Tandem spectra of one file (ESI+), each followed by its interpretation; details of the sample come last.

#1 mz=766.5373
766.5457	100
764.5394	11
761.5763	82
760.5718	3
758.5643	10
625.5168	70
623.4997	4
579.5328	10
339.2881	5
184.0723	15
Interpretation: Level 4: C43H77NO8P+. Elutes at 392 s.
Peak formulas, by exact mass: m/z 625.5168 C41H69O4+; m/z 579.5328 C37H71O4+; m/z 339.2881 C21H39O3+; m/z 184.0723 C5H15NO4P+

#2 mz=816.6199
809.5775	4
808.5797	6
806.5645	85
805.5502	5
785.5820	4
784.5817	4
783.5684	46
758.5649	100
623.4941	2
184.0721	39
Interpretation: No confident match or formula. Elutes at 393 s.

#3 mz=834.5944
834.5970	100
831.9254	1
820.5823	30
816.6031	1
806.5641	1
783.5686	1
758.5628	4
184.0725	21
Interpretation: PC 40:6, C48H84NO8P, [M+H]+; phosphatidylcholine by its class-specific fragments. Sum composition; the individual chains are not resolved. Elutes at 393 s.
Peak formulas, by exact mass: m/z 834.5970 precursor; m/z 820.5823 C47H83NO8P+ (loss of CH2); m/z 806.5641 C46H81NO8P+ (loss of C2H4); m/z 758.5628 C42H81NO8P+ (loss of C6H4); m/z 184.0725 C5H15NO4P+

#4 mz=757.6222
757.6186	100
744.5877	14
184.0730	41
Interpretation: Likely formula C43H85N2O6P ([M+H]+, ion C43H86N2O6P+). (p = 1.00). Elutes at 412 s.
Peak formulas, by exact mass: m/z 757.6186 precursor; m/z 184.0730 C5H15NO4P+

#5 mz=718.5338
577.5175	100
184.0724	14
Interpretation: The ion is C39H77NO8P+. (p = 0.99). Elutes at 415 s.
Peak formulas, by exact mass: m/z 577.5175 C37H69O4+; m/z 184.0724 C5H15NO4P+

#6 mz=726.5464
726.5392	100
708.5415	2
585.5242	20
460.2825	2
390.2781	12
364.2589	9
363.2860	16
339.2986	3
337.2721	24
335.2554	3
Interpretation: [M+H]+ of PE O-36:4, C41H76NO7P. (p = 0.91). Elutes at 422 s.
Peak formulas, by exact mass: m/z 726.5392 precursor; m/z 585.5242 C39H69O3+; m/z 460.2825 C23H43NO6P+; m/z 364.2589 C18H39NO4P+; m/z 337.2721 C21H37O3+; m/z 335.2554 C21H35O3+

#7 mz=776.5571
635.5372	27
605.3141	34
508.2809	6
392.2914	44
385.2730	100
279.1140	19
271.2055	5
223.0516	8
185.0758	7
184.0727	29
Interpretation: The ion is C45H79NO7P+. Likely class: Glycerophospholipids. (p = 1.00). Elutes at 439 s.
Peak formulas, by exact mass: m/z 635.5372 C43H71O3+; m/z 508.2809 C27H43NO6P+; m/z 385.2730 C25H37O3+; m/z 279.1140 C15H20O3P+; m/z 271.2055 C19H27O+; m/z 223.0516 C11H12O3P+; m/z 184.0727 C5H15NO4P+

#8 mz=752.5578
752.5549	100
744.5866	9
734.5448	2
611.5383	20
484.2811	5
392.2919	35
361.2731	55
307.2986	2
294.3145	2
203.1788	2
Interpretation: [M+H]+ of PE O-38:5, C43H78NO7P. (p = 0.99). Elutes at 440 s.
Peak formulas, by exact mass: m/z 752.5549 precursor; m/z 734.5448 C43H77NO6P+ (loss of H2O); m/z 611.5383 C41H71O3+; m/z 484.2811 C25H43NO6P+; m/z 361.2731 C23H37O3+; m/z 307.2986 C21H39O+

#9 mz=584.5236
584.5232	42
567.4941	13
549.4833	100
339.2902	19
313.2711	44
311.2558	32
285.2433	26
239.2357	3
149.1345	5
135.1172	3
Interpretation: diacylglycerol; DG 32:1; C35H66O5; [M+NH4]+. Only the total of carbons and double bonds is known. Elutes at 450 s.
Peak formulas, by exact mass: m/z 584.5232 precursor; m/z 567.4941 C35H67O5+ (loss of NH3); m/z 549.4833 C35H65O4+ (loss of H2O + NH3); m/z 339.2902 C21H39O3+; m/z 313.2711 C19H37O3+; m/z 311.2558 C19H35O3+; m/z 285.2433 C17H33O3+

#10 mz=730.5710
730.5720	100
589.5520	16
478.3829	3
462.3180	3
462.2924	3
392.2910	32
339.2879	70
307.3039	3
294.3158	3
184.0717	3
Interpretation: The ion is C41H81NO7P+. (p = 1.00). Elutes at 471 s.
Peak formulas, by exact mass: m/z 730.5720 precursor; m/z 589.5520 C39H73O3+; m/z 392.2910 C20H43NO4P+; m/z 339.2879 C21H39O3+; m/z 294.3158 C20H40N+; m/z 184.0717 C5H15NO4P+

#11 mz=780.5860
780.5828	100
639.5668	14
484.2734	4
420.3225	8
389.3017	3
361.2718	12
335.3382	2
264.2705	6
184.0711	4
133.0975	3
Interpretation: The ion is C45H83NO7P+. (p = 1.00). Elutes at 476 s.
Peak formulas, by exact mass: m/z 780.5828 precursor; m/z 639.5668 C43H75O3+; m/z 389.3017 C25H41O3+; m/z 361.2718 C23H37O3+

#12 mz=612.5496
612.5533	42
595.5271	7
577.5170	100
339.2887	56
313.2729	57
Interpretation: Likely formula C37H70O5 ([M+NH4]+, ion C37H74NO5+). (p = 0.97). Elutes at 480 s.
Peak formulas, by exact mass: m/z 612.5533 precursor; m/z 595.5271 C37H71O5+ (loss of NH3); m/z 577.5170 C37H69O4+ (loss of H2O + NH3); m/z 339.2887 C21H39O3+; m/z 313.2729 C19H37O3+

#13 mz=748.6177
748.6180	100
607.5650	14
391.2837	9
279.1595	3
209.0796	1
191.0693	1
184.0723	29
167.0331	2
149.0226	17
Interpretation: [M+H]+ of PC O-34:0, C42H86NO7P (rule-based lipid annotation). Sum composition; the individual chains are not resolved. Elutes at 482 s.
Peak formulas, by exact mass: m/z 748.6180 precursor; m/z 607.5650 C39H75O4+; m/z 391.2837 C24H39O4+; m/z 279.1595 C16H23O4+; m/z 209.0796 C11H13O4+; m/z 191.0693 C11H11O3+; m/z 184.0723 C5H15NO4P+; m/z 167.0331 C8H7O4+; m/z 149.0226 C8H5O3+

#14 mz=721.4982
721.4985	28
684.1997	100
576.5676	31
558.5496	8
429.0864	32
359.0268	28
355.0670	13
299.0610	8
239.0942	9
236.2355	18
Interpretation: Unassigned. Elutes at 484 s.

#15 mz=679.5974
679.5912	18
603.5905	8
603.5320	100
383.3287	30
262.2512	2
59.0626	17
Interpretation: The ion is C41H79N2O5+. This ion alone may not settle the call. (p = 0.93). Elutes at 491 s.
Peak formulas, by exact mass: m/z 679.5912 precursor; m/z 603.5320 C39H71O4+ (loss of C2H8N2O)

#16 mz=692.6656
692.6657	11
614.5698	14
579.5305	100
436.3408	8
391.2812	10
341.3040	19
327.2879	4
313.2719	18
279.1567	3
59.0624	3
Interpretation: No annotation. Elutes at 507 s.

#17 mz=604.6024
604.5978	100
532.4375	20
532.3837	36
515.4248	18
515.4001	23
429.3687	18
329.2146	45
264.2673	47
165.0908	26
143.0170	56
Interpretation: Formula only (level 4): ion C40H78NO2+; adduct uncertain. Elutes at 512 s.
Peak formulas, by exact mass: m/z 604.5978 precursor; m/z 264.2673 C18H34N+; m/z 165.0908 C10H13O2+

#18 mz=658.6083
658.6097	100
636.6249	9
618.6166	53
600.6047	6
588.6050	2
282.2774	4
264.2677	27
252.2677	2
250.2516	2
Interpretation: Likely formula C41H81NO3 ([M+Na]+, ion C41H81NNaO3+). (p = 0.97). Elutes at 523 s.
Peak formulas, by exact mass: m/z 658.6097 precursor; m/z 282.2774 C18H36NO+; m/z 264.2677 C18H34N+; m/z 252.2677 C17H34N+

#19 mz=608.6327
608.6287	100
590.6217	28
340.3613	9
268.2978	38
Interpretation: Likely formula C40H81NO2 ([M+H]+, ion C40H82NO2+). (p = 1.00). Elutes at 537 s.
Peak formulas, by exact mass: m/z 608.6287 precursor; m/z 590.6217 C40H80NO+ (loss of H2O); m/z 268.2978 C18H38N+
Chance of each structure for C40H81NO2 [M+H]+: N-[(2S,3R)-3-hydroxyoctadecan-2-yl]docosanamide, CCCCCCCCCCCCCCCCCCCCCC(=O)NC(C)C(O)CCCCCCCCCCCCCCC, p=0.30; CCCCCCCCCCCCCCCCCCCCCC(=O)NC(CO)CCCCCCCCCCCCCCCC (in silico), p=0.05; something else, p=0.65

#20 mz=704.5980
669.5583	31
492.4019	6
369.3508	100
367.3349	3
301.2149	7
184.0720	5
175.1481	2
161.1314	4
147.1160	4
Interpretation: [M+NH4]+ of CE 20:5;O, C47H74O3. (p = 0.94). Elutes at 542 s.
Peak formulas, by exact mass: m/z 669.5583 C47H73O2+ (loss of H2O + NH3); m/z 369.3508 C27H45+; m/z 301.2149 C20H29O2+

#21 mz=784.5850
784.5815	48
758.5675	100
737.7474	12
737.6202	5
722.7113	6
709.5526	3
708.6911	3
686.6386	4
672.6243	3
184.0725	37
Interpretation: Likely formula C44H82NO8P ([M+H]+, ion C44H83NO8P+). (p = 0.92). Elutes at 544 s.
Peak formulas, by exact mass: m/z 784.5815 precursor; m/z 758.5675 C42H81NO8P+ (loss of C2H2); m/z 184.0725 C5H15NO4P+

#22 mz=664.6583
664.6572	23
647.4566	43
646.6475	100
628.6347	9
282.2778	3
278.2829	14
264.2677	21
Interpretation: Likely formula C43H85NO3 ([M+H]+, ion C43H86NO3+). Likely class: Sphingolipids. (p = 0.99). Elutes at 547 s.
Peak formulas, by exact mass: m/z 664.6572 precursor; m/z 646.6475 C43H84NO2+ (loss of H2O); m/z 628.6347 C43H82NO+ (loss of 2 H2O); m/z 278.2829 C19H36N+; m/z 264.2677 C18H34N+

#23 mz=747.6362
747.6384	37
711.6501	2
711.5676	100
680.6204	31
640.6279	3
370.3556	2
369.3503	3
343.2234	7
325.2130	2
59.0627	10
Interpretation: Unassigned. Elutes at 552 s.

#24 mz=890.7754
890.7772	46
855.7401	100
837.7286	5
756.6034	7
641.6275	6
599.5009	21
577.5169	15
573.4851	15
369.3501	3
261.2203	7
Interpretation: Likely formula C55H100O7 ([M+NH4]+, ion C55H104NO7+). (p = 0.97). Elutes at 557 s.
Peak formulas, by exact mass: m/z 890.7772 precursor; m/z 855.7401 C55H99O6+ (loss of H2O + NH3); m/z 837.7286 C55H97O5+ (loss of 2 H2O + NH3); m/z 577.5169 C37H69O4+; m/z 573.4851 C37H65O4+; m/z 261.2203 C18H29O+

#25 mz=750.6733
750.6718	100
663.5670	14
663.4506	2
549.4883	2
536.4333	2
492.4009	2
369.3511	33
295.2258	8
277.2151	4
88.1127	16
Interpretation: Unassigned. Elutes at 571 s.

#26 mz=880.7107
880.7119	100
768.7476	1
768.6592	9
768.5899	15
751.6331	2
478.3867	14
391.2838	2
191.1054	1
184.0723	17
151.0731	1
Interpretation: [M+H]+ of PC O-44:4, C52H98NO7P (rule-based lipid annotation). Elutes at 576 s.
Peak formulas, by exact mass: m/z 880.7119 precursor; m/z 768.6592 C46H91NO5P+; m/z 768.5899 C44H83NO7P+; m/z 751.6331 C46H88O5P+; m/z 478.3867 C29H52NO4+; m/z 391.2838 C24H39O4+; m/z 191.1054 C12H15O2+; m/z 184.0723 C5H15NO4P+

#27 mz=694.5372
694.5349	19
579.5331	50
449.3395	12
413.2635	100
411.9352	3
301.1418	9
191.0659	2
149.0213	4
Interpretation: Likely formula C37H73O8P ([M+NH4]+, ion C37H77NO8P+). (p = 0.93). Elutes at 580 s.
Peak formulas, by exact mass: m/z 694.5349 precursor; m/z 449.3395 C24H50O5P+; m/z 413.2635 C19H42O7P+

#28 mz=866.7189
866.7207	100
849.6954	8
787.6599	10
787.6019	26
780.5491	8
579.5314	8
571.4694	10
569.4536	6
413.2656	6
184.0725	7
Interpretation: triacylglycerol; TG 52:7; C55H92O6; [M+NH4]+. Elutes at 580 s.
Peak formulas, by exact mass: m/z 866.7207 precursor; m/z 849.6954 C55H93O6+ (loss of NH3); m/z 787.6599 C53H87O4+ (loss of C2H9NO2); m/z 579.5314 C37H71O4+; m/z 571.4694 C37H63O4+; m/z 569.4536 C37H61O4+; m/z 413.2656 C26H37O4+

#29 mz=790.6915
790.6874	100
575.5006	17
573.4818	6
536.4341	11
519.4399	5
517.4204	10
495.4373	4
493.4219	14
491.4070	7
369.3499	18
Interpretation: The ion is C49H92NO6+. (p = 0.99). Elutes at 583 s.
Peak formulas, by exact mass: m/z 790.6874 precursor; m/z 575.5006 C37H67O4+; m/z 519.4399 C33H59O4+; m/z 495.4373 C31H59O4+; m/z 493.4219 C31H57O4+; m/z 491.4070 C31H55O4+; m/z 369.3499 C27H45+

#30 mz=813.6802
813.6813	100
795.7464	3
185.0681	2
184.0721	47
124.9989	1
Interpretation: [M+H]+ of SM 42:2;O2, C47H93N2O6P. (p = 0.94). Elutes at 584 s.
Peak formulas, by exact mass: m/z 813.6813 precursor; m/z 184.0721 C5H15NO4P+

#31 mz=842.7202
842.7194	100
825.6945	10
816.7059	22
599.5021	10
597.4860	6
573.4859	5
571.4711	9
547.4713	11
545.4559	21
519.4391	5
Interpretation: The ion is C53H96NO6+. (p = 1.00). Elutes at 585 s.
Peak formulas, by exact mass: m/z 842.7194 precursor; m/z 825.6945 C53H93O6+ (loss of NH3); m/z 816.7059 C51H94NO6+ (loss of C2H2); m/z 599.5021 C39H67O4+; m/z 597.4860 C39H65O4+; m/z 573.4859 C37H65O4+; m/z 571.4711 C37H63O4+; m/z 547.4713 C35H63O4+; m/z 545.4559 C35H61O4+; m/z 519.4391 C33H59O4+

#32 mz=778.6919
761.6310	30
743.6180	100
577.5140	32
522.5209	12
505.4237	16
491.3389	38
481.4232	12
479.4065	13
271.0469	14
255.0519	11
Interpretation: Level 3: TG 45:2 | C48H88O6 | [M+NH4]+. Elutes at 588 s.
Peak formulas, by exact mass: m/z 577.5140 C37H69O4+; m/z 522.5209 C34H68NO2+; m/z 505.4237 C32H57O4+; m/z 481.4232 C30H57O4+; m/z 479.4065 C30H55O4+

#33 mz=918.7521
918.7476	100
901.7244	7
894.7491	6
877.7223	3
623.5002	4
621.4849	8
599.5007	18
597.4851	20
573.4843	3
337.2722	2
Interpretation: The ion is C59H100NO6+. (p = 1.00). Elutes at 591 s.
Peak formulas, by exact mass: m/z 918.7476 precursor; m/z 901.7244 C59H97O6+ (loss of NH3); m/z 877.7223 C57H97O6+ (loss of C2H3N); m/z 623.5002 C41H67O4+; m/z 621.4849 C41H65O4+; m/z 599.5007 C39H67O4+; m/z 597.4851 C39H65O4+; m/z 573.4843 C37H65O4+; m/z 337.2722 C21H37O3+

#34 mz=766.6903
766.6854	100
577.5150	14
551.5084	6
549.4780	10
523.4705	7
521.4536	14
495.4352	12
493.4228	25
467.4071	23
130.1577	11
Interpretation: The ion is C47H92NO6+. (p = 1.00). Elutes at 592 s.
Peak formulas, by exact mass: m/z 766.6854 precursor; m/z 577.5150 C37H69O4+; m/z 523.4705 C33H63O4+; m/z 521.4536 C33H61O4+; m/z 493.4228 C31H57O4+; m/z 467.4071 C29H55O4+

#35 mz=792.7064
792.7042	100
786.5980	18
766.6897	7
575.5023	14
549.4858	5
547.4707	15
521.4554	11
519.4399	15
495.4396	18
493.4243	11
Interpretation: The ion is C49H94NO6+. (p = 1.00). Elutes at 593 s.
Peak formulas, by exact mass: m/z 792.7042 precursor; m/z 766.6897 C47H92NO6+ (loss of C2H2); m/z 575.5023 C37H67O4+; m/z 549.4858 C35H65O4+; m/z 547.4707 C35H63O4+; m/z 521.4554 C33H61O4+; m/z 519.4399 C33H59O4+; m/z 495.4396 C31H59O4+; m/z 493.4243 C31H57O4+

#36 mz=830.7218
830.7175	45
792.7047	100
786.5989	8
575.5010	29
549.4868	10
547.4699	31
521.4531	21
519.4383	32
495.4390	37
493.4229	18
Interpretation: The ion is C52H96NO6+. (p = 0.97). Elutes at 593 s.
Peak formulas, by exact mass: m/z 830.7175 precursor; m/z 792.7047 C49H94NO6+ (loss of C3H2); m/z 575.5010 C37H67O4+; m/z 549.4868 C35H65O4+; m/z 547.4699 C35H63O4+; m/z 521.4531 C33H61O4+; m/z 519.4383 C33H59O4+; m/z 495.4390 C31H59O4+; m/z 493.4229 C31H57O4+

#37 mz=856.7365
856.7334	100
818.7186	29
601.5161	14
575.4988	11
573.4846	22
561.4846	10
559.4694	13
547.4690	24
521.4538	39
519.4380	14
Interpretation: The ion is C54H98NO6+. (p = 0.94). Elutes at 595 s.
Peak formulas, by exact mass: m/z 856.7334 precursor; m/z 818.7186 C51H96NO6+ (loss of C3H2); m/z 601.5161 C39H69O4+; m/z 575.4988 C37H67O4+; m/z 573.4846 C37H65O4+; m/z 561.4846 C36H65O4+; m/z 559.4694 C36H63O4+; m/z 547.4690 C35H63O4+; m/z 521.4538 C33H61O4+; m/z 519.4380 C33H59O4+

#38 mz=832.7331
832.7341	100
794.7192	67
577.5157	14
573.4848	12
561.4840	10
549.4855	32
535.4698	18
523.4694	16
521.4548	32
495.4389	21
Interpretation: The ion is C52H98NO6+. Likely class: Glycerolipids. (p = 0.96). Elutes at 605 s.
Peak formulas, by exact mass: m/z 832.7341 precursor; m/z 794.7192 C49H96NO6+ (loss of C3H2); m/z 577.5157 C37H69O4+; m/z 573.4848 C37H65O4+; m/z 561.4840 C36H65O4+; m/z 549.4855 C35H65O4+; m/z 535.4698 C34H63O4+; m/z 523.4694 C33H63O4+; m/z 521.4548 C33H61O4+; m/z 495.4389 C31H59O4+

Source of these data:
Sample origin: Homo sapiens
Sample metadata: material: plasma
Data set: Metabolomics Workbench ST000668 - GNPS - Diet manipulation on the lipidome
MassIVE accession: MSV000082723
